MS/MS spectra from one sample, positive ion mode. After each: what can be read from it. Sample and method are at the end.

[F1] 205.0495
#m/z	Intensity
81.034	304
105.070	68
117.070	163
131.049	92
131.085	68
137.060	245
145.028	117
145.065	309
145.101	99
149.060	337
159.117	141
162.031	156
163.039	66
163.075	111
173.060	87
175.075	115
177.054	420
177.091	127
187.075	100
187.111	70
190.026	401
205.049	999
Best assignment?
The ion is C11H9O4+. Confidence 1.00. Eluted at 3.4 min.
Assigned peaks: m/z 81.034 C5H5O+; m/z 105.070 C8H9+ (loss of C3O4); m/z 117.070 C9H9+ (loss of C2O4); m/z 131.049 C9H7O+ (loss of C2H2O3); m/z 145.028 C9H5O2+ (loss of C2H4O2); m/z 149.060 C9H9O2+ (loss of C2O2); m/z 162.031 C9H6O3+•; m/z 163.039 C9H7O3+ (loss of C2H2O); m/z 177.054 C10H9O3+ (loss of CO); m/z 190.026 C10H6O4+•; m/z 205.049 C11H9O4+ (precursor)

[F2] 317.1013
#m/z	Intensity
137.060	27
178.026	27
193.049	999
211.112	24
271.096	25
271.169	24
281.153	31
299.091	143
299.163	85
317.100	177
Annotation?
Likely formula C17H16O6 ([M+H]+, ion C17H17O6+). Confidence 0.79. Eluted at 3.3 min.
Assigned peaks: m/z 193.049 C10H9O4+; m/z 299.091 C17H15O5+ (loss of H2O); m/z 317.100 C17H17O6+ (precursor)

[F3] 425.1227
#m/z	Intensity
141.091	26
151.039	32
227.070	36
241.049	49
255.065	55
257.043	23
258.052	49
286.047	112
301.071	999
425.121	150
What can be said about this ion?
Best ion formula, uncertain: C23H21O8+. Confidence 0.61. Eluted at 3.6 min.
Assigned peaks: m/z 241.049 C14H9O4+; m/z 255.065 C15H11O4+; m/z 286.047 C15H10O6+•; m/z 301.071 C16H13O6+; m/z 425.121 C23H21O8+ (precursor)

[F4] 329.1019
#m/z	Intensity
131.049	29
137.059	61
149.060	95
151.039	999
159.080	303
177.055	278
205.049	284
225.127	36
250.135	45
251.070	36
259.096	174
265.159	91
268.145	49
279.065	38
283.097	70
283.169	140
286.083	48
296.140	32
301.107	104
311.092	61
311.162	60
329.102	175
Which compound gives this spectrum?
Likely formula C18H16O6 ([M+H]+, ion C18H17O6+). Confidence 0.85. Eluted at 3.4 min.
Assigned peaks: m/z 137.059 C8H9O2+; m/z 149.060 C9H9O2+; m/z 151.039 C8H7O3+; m/z 159.080 C11H11O+; m/z 177.055 C10H9O3+; m/z 205.049 C11H9O4+; m/z 259.096 C15H15O4+ (loss of C3H2O2); m/z 283.097 C17H15O4+ (loss of CH2O2); m/z 301.107 C17H17O5+ (loss of CO); m/z 311.092 C18H15O5+ (loss of H2O); m/z 329.102 C18H17O6+ (precursor)

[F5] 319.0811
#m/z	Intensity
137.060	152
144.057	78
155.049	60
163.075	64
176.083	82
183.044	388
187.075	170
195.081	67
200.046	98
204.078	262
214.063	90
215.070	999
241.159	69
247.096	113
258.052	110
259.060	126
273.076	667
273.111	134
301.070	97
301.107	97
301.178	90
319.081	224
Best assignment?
Likely formula C16H14O7 ([M+H]+, ion C16H15O7+). Confidence 0.94. Eluted at 3.4 min.
Possible structures for C16H14O7 [M+H]+ (probability): COc1cc(C=O)cc(-c2cc(C(=O)O)cc(OC)c2O)c1O (in silico): 0.11; not listed: 0.89
Assigned peaks: m/z 137.060 C8H9O2+; m/z 155.049 C11H7O+; m/z 163.075 C10H11O2+; m/z 183.044 C12H7O2+; m/z 187.075 C12H11O2+; m/z 195.081 C14H11O+; m/z 204.078 C12H12O3+•; m/z 215.070 C13H11O3+; m/z 247.096 C14H15O4+ (loss of C2O3); m/z 258.052 C14H10O5+•; m/z 259.060 C14H11O5+ (loss of C2H4O2); m/z 273.076 C15H13O5+ (loss of CH2O2); m/z 301.070 C16H13O6+ (loss of H2O); m/z 319.081 C16H15O7+ (precursor)

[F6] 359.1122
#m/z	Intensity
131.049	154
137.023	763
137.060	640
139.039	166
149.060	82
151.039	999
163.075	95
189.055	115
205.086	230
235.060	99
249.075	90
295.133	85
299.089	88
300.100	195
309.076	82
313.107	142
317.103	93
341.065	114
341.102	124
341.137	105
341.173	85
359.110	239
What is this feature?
The ion is C19H19O7+. Confidence 0.99. Eluted at 3.5 min.
Assigned peaks: m/z 131.049 C9H7O+; m/z 137.023 C7H5O3+; m/z 137.060 C8H9O2+; m/z 139.039 C7H7O3+; m/z 149.060 C9H9O2+; m/z 151.039 C8H7O3+; m/z 163.075 C10H11O2+; m/z 189.055 C11H9O3+; m/z 205.086 C12H13O3+; m/z 235.060 C12H11O5+; m/z 249.075 C13H13O5+; m/z 300.100 C17H16O5+•; m/z 309.076 C18H13O5+ (loss of CH6O2); m/z 313.107 C18H17O5+ (loss of CH2O2); m/z 317.103 C17H17O6+ (loss of C2H2O); m/z 341.102 C19H17O6+ (loss of H2O); m/z 359.110 C19H19O7+ (precursor)

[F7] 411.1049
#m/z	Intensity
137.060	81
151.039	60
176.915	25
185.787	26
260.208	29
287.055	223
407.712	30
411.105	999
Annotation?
The ion is C20H20NaO8+. Confidence 0.95. Eluted at 3.3 min.
Assigned peaks: m/z 137.060 C8H9O2+; m/z 151.039 C8H7O3+; m/z 287.055 C15H11O6+; m/z 411.105 C20H20NaO8+ (precursor)

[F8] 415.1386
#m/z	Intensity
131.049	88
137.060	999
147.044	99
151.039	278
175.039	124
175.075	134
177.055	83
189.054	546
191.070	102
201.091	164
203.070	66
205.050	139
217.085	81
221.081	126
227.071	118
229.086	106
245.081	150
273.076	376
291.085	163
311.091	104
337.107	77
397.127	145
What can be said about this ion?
The ion is C22H23O8+. Confidence 0.98. Eluted at 3.6 min.
Assigned peaks: m/z 131.049 C9H7O+; m/z 137.060 C8H9O2+; m/z 147.044 C9H7O2+; m/z 151.039 C8H7O3+; m/z 175.039 C10H7O3+; m/z 175.075 C11H11O2+; m/z 177.055 C10H9O3+; m/z 189.054 C11H9O3+; m/z 191.070 C11H11O3+; m/z 201.091 C13H13O2+; m/z 203.070 C12H11O3+; m/z 205.050 C11H9O4+; m/z 217.085 C13H13O3+; m/z 221.081 C12H13O4+; m/z 227.071 C14H11O3+; m/z 229.086 C14H13O3+; m/z 245.081 C14H13O4+; m/z 273.076 C15H13O5+; m/z 311.091 C18H15O5+; m/z 337.107 C20H17O5+ (loss of C2H6O3); m/z 397.127 C22H21O7+ (loss of H2O)

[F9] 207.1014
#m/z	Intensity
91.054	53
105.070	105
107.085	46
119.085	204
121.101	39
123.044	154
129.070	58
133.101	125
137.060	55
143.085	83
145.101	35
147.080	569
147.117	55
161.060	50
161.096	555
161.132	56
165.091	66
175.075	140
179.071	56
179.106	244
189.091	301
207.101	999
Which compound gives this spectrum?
Level 3: related to the [M+H]+ ion of Terrecyclic Acid, C=C1C(=O)CC2C3CCC(C(=O)O)C12CC3(C)C, with -C3H6 (-42.0470 Da). 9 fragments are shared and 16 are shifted. Ion C12H15O3+, neutral C12H14O3. The scaffold is a hypothesis. Eluted at 3.6 min.
Assigned peaks: m/z 91.054 C7H7+; m/z 105.070 C8H9+; m/z 107.085 C8H11+; m/z 119.085 C9H11+ (loss of C3H4O3); m/z 123.044 C7H7O2+ (loss of C5H8O); m/z 129.070 C10H9+ (loss of C2H6O3); m/z 143.085 C11H11+ (loss of CH2O2 + H2O); m/z 147.080 C10H11O+ (loss of C2H4O2); m/z 161.096 C11H13O+ (loss of CH2O2); m/z 165.091 C10H13O2+ (loss of C2H2O); m/z 175.075 C11H11O2+ (loss of CH4O); m/z 179.071 C10H11O3+ (loss of C2H4); m/z 179.106 C11H15O2+ (loss of CO); m/z 189.091 C12H13O2+ (loss of H2O); m/z 207.101 C12H15O3+ (precursor)

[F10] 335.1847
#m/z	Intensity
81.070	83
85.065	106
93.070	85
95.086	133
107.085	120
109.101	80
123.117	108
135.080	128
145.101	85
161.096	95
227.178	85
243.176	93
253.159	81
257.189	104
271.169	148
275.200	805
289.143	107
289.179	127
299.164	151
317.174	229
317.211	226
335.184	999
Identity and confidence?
Best ion formula, uncertain: C19H27O5+. Confidence 0.82. Eluted at 3.5 min.
Assigned peaks: m/z 81.070 C6H9+; m/z 85.065 C5H9O+; m/z 93.070 C7H9+; m/z 95.086 C7H11+; m/z 107.085 C8H11+; m/z 109.101 C8H13+; m/z 123.117 C9H15+; m/z 135.080 C9H11O+; m/z 161.096 C11H13O+; m/z 253.159 C18H21O+ (loss of CH6O4); m/z 257.189 C18H25O+ (loss of CH2O4); m/z 271.169 C18H23O2+ (loss of CH2O2 + H2O); m/z 289.143 C17H21O4+ (loss of C2H6O); m/z 289.179 C18H25O3+ (loss of CH2O2); m/z 299.164 C19H23O3+ (loss of 2 H2O); m/z 317.174 C19H25O4+ (loss of H2O); m/z 335.184 C19H27O5+ (precursor)

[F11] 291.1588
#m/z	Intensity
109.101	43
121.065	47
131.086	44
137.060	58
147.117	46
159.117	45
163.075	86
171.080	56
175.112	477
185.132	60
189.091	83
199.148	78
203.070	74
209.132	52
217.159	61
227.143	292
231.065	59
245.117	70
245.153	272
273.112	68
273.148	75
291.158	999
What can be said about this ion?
Likely formula C17H22O4 ([M+H]+, ion C17H23O4+). Confidence 0.92. Eluted at 3.5 min.
Assigned peaks: m/z 109.101 C8H13+; m/z 121.065 C8H9O+; m/z 137.060 C8H9O2+; m/z 163.075 C10H11O2+; m/z 171.080 C12H11O+; m/z 175.112 C12H15O+; m/z 185.132 C14H17+; m/z 189.091 C12H13O2+; m/z 199.148 C15H19+ (loss of C2H4O4); m/z 203.070 C12H11O3+ (loss of C5H12O); m/z 209.132 C16H17+ (loss of CH6O4); m/z 217.159 C15H21O+ (loss of C2H2O3); m/z 227.143 C16H19O+ (loss of CH2O2 + H2O); m/z 245.117 C15H17O3+ (loss of C2H6O); m/z 245.153 C16H21O2+ (loss of CH2O2); m/z 273.148 C17H21O3+ (loss of H2O); m/z 291.158 C17H23O4+ (precursor)

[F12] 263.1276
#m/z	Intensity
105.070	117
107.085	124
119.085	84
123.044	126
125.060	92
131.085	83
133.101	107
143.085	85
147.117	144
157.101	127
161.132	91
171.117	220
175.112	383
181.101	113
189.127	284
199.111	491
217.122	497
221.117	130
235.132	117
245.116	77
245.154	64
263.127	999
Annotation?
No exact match. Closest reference: Terrecyclic Acid, C=C1C(=O)CC2C3CCC(C(=O)O)C12CC3(C)C ([M+H]+ 249.1485), shifted by +13.9793 (+O -H2). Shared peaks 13, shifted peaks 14. So [M+H]+ of C15H18O4. Treat the relationship as a lead only. Eluted at 3.5 min.
Assigned peaks: m/z 105.070 C8H9+; m/z 107.085 C8H11+; m/z 119.085 C9H11+; m/z 123.044 C7H7O2+; m/z 143.085 C11H11+; m/z 157.101 C12H13+; m/z 161.132 C12H17+; m/z 171.117 C13H15+ (loss of C2H4O4); m/z 175.112 C12H15O+ (loss of C3H4O3); m/z 189.127 C13H17O+ (loss of C2H2O3); m/z 199.111 C14H15O+ (loss of CH2O2 + H2O); m/z 217.122 C14H17O2+ (loss of CH2O2); m/z 221.117 C13H17O3+ (loss of C2H2O); m/z 235.132 C14H19O3+ (loss of CO); m/z 245.116 C15H17O3+ (loss of H2O); m/z 263.127 C15H19O4+ (precursor)

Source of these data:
Source given for the study: environmental samples
Mass spectrometer: Q Exactive
This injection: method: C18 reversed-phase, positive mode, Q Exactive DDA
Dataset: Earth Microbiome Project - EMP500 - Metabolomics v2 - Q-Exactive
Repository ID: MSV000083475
